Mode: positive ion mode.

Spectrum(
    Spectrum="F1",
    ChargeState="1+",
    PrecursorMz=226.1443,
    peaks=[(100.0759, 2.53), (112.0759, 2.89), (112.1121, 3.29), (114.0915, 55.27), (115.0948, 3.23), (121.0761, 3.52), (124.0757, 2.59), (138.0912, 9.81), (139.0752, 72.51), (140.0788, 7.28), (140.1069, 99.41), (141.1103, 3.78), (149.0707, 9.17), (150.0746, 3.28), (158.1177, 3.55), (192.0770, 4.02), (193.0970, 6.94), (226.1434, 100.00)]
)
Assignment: Ion C12H20NO3+, likely [M+H]+ of C12H19NO3; structure open. Elutes at 37 s.
Peaks: 114.0915 = C6H12NO+; 138.0912 = C8H12NO+ (loss of C4H8O2); 139.0752 = C8H11O2+ (loss of C4H9NO); 140.1069 = C8H14NO+ (loss of C4H6O2); 226.1434 = C12H20NO3+ precursor

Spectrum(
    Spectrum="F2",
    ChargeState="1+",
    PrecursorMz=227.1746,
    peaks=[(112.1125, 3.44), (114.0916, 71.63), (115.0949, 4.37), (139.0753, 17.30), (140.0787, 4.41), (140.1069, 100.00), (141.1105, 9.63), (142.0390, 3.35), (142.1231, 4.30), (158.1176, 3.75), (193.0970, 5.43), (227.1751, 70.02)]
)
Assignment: Ion formula C12H23N2O2+; adduct and structure open. Elutes at 39 s.
Peaks: 114.0916 = C6H12NO+; 139.0753 = C8H11O2+ (loss of C4H12N2); 140.1069 = C8H14NO+ (loss of C4H9NO); 142.1231 = C8H16NO+ (loss of C4H7NO); 227.1751 = C12H23N2O2+ precursor

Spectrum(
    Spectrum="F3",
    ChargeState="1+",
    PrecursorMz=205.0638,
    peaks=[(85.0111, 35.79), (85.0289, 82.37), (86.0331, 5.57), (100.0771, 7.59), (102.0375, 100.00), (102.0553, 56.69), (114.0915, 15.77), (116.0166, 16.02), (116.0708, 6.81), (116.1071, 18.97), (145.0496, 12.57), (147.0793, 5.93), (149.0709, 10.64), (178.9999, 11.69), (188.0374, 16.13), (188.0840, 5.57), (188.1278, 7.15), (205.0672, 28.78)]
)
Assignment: Ion C7H13N2O3S+, likely [M+H]+ of C7H12N2O3S; structure open. Elutes at 28 s.
Peaks: 85.0111 = C4H5S+; 85.0289 = C4H5O2+; 100.0771 = C5H10NO+; 102.0375 = C4H8NS+; 102.0553 = C4H8NO2+; 114.0915 = C6H12NO+ (loss of CHNO2S); 116.0166 = C4H6NOS+ (loss of C3H7NO2); 116.0708 = C5H10NO2+ (loss of C2H3NOS); 188.0374 = C7H10NO3S+ (loss of NH3)

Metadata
Sample origin: Homo sapiens
MS platform: Q Exactive
Study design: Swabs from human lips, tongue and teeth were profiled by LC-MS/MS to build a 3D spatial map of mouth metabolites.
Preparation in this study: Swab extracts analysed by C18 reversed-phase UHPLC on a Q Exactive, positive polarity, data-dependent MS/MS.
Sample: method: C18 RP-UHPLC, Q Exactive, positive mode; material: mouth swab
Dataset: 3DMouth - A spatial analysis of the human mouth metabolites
